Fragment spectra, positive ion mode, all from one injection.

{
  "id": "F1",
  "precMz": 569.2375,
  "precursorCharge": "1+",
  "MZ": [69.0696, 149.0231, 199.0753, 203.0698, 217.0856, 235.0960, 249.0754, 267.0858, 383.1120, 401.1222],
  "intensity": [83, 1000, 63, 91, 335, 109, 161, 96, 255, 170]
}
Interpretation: Ion formula probably C31H37O10+. It comes off at 1117 s.
Peak formulas, by exact mass: 401.1222 C21H21O8+; 383.1120 C21H19O7+; 267.0858 C13H15O6+; 249.0754 C13H13O5+; 235.0960 C13H15O4+; 217.0856 C13H13O3+; 203.0698 C12H11O3+; 199.0753 C13H11O2+; 149.0231 C8H5O3+; 69.0696 C5H9+

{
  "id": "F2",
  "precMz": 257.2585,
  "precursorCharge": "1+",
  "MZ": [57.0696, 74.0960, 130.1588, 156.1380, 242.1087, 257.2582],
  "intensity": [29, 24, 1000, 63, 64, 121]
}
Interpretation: C15H33N2O+; most likely C15H32N2O as [M+H]+. No structure assigned. It comes off at 1133 s.
Peak formulas, by exact mass: 257.2582 C15H33N2O+ (precursor); 156.1380 C9H18NO+; 130.1588 C8H20N+
Possible structures for C15H32N2O [M+H]+ (probability): 1,1-dibutyl-3-hexylurea, CCCCCCNC(=O)N(CCCC)CCCC (0.12); not listed (0.88)

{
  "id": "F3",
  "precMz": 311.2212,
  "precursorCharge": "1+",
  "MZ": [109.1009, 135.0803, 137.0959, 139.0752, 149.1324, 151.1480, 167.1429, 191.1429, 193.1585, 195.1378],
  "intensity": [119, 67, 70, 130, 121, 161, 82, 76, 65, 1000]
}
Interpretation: Ion formula C18H31O4+; adduct and structure open. It comes off at 1157 s.
Peak formulas, by exact mass: 195.1378 C12H19O2+; 193.1585 C13H21O+; 191.1429 C13H19O+; 167.1429 C11H19O+; 151.1480 C11H19+; 149.1324 C11H17+; 139.0752 C8H11O2+; 137.0959 C9H13O+; 135.0803 C9H11O+; 109.1009 C8H13+

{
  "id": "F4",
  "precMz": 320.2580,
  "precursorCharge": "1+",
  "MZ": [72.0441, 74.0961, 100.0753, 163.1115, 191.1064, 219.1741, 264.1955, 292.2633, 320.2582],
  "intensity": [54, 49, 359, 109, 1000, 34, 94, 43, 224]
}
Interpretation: Ion formula C20H34NO2+; adduct and structure open. It comes off at 1158 s.
Peak formulas, by exact mass: 320.2582 C20H34NO2+ (precursor); 292.2633 C19H34NO+ (CO lost); 264.1955 C16H26NO2+ (C4H8 lost); 191.1064 C12H15O2+; 163.1115 C11H15O+; 100.0753 C5H10NO+; 74.0961 C4H12N+; 72.0441 C3H6NO+

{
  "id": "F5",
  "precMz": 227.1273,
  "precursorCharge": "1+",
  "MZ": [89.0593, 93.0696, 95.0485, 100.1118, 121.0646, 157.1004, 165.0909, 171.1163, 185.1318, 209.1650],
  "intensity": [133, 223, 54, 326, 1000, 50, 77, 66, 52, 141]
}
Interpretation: C12H19O4+; most likely C12H18O4 as [M+H]+. No structure assigned. It comes off at 1170 s.
Peak formulas, by exact mass: 165.0909 C10H13O2+ (C2H6O2 lost); 121.0646 C8H9O+; 95.0485 C6H7O+; 93.0696 C7H9+; 89.0593 C4H9O2+
Possible structures for C12H18O4 [M+H]+ (probability): 2-[2-(2-phenoxyethoxy)ethoxy]ethanol, OCCOCCOCCOc1ccccc1 (0.23); not listed (0.77)

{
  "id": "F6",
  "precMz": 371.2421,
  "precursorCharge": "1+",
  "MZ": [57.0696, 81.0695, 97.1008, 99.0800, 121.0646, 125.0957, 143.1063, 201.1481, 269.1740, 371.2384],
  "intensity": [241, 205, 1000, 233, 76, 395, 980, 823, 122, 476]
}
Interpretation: Ion formula C20H35O6+; adduct and structure open. It comes off at 1179 s.
Peak formulas, by exact mass: 371.2384 C20H35O6+ (precursor); 269.1740 C15H25O4+; 201.1481 C11H21O3+; 143.1063 C8H15O2+; 125.0957 C8H13O+; 121.0646 C8H9O+; 99.0800 C6H11O+; 97.1008 C7H13+; 81.0695 C6H9+; 57.0696 C4H9+

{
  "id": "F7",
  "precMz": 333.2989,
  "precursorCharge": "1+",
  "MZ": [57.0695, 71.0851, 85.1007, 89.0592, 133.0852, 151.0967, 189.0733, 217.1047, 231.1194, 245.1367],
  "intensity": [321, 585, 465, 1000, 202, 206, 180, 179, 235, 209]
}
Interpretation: C19H41O4+; most likely C19H40O4 as [M+H]+. No structure assigned. It comes off at 1203 s.
Peak formulas, by exact mass: 151.0967 C6H15O4+; 85.1007 C6H13+; 71.0851 C5H11+; 57.0695 C4H9+
Possible structures for C19H40O4 [M+H]+ (probability): 2-[2-(2-tridecoxyethoxy)ethoxy]ethanol, CCCCCCCCCCCCCOCCOCCOCCO (0.27); 2-[2-[2-(11-methyldodecoxy)ethoxy]ethoxy]ethanol, CC(C)CCCCCCCCCCOCCOCCOCCO (0.13); not listed (0.60)

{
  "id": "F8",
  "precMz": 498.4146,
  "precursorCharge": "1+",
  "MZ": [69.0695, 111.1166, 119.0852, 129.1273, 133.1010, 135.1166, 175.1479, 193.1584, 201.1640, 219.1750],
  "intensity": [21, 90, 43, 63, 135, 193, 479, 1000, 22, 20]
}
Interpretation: Ion formula probably C29H56NO5+. It comes off at 1273 s.
Peak formulas, by exact mass: 193.1584 C13H21O+; 175.1479 C13H19+; 135.1166 C10H15+; 133.1010 C10H13+; 129.1273 C8H17O+; 119.0852 C9H11+; 111.1166 C8H15+

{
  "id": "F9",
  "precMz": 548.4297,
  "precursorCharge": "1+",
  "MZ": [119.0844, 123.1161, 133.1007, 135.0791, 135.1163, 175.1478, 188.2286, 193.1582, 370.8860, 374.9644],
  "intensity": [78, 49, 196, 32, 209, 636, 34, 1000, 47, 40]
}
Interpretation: Ion formula C33H58NO5+; adduct and structure open. It comes off at 1289 s.
Peak formulas, by exact mass: 193.1582 C13H21O+; 175.1478 C13H19+; 135.1163 C10H15+; 133.1007 C10H13+; 123.1161 C9H15+; 119.0844 C9H11+

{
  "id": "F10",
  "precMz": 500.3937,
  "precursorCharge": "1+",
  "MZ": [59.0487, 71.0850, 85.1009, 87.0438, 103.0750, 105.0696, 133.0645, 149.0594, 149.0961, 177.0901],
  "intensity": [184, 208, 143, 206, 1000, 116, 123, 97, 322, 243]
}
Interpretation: Ion formula C28H54NO6+; adduct and structure open. It comes off at 1292 s.
Peak formulas, by exact mass: 177.0901 C11H13O2+; 149.0961 C10H13O+; 149.0594 C9H9O2+; 133.0645 C9H9O+; 105.0696 C8H9+; 103.0750 C5H11O2+; 87.0438 C4H7O2+; 85.1009 C6H13+; 71.0850 C5H11+; 59.0487 C3H7O+

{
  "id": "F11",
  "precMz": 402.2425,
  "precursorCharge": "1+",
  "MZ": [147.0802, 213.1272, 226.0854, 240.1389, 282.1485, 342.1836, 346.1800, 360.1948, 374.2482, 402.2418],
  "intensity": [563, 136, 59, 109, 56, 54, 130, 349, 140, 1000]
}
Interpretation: Ion formula probably C27H32NO2+. It comes off at 1296 s.
Peak formulas, by exact mass: 402.2418 C27H32NO2+ (precursor); 374.2482 C26H32NO+ (CO lost); 360.1948 C24H26NO2+ (C3H6 lost); 346.1800 C23H24NO2+ (C4H8 lost); 342.1836 C24H24NO+ (C3H8O lost); 282.1485 C18H20NO2+; 226.0854 C14H12NO2+; 213.1272 C15H17O+; 147.0802 C10H11O+

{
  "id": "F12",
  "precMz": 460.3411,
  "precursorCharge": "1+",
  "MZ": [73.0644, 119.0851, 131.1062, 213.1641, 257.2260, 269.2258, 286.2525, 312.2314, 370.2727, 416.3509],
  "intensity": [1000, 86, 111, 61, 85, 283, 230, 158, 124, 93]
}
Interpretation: Ion formula C28H46NO4+; adduct and structure open. Likely class: Prenol lipids. It comes off at 1305 s.
Peak formulas, by exact mass: 416.3509 C27H46NO2+ (CO2 lost); 370.2727 C24H36NO2+ (C4H10O2 lost); 312.2314 C21H30NO+; 286.2525 C20H32N+; 269.2258 C20H29+; 257.2260 C19H29+; 213.1641 C16H21+; 131.1062 C7H15O2+; 119.0851 C9H11+; 73.0644 C4H9O+

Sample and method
Source given for the study: environmental samples
Mass spectrometer: Q Exactive
Preparation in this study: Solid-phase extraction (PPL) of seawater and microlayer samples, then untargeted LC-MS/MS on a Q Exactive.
Setting: seaspray mesocosm
Extract: solid-phase extraction (PPL)
Material: filter
Title: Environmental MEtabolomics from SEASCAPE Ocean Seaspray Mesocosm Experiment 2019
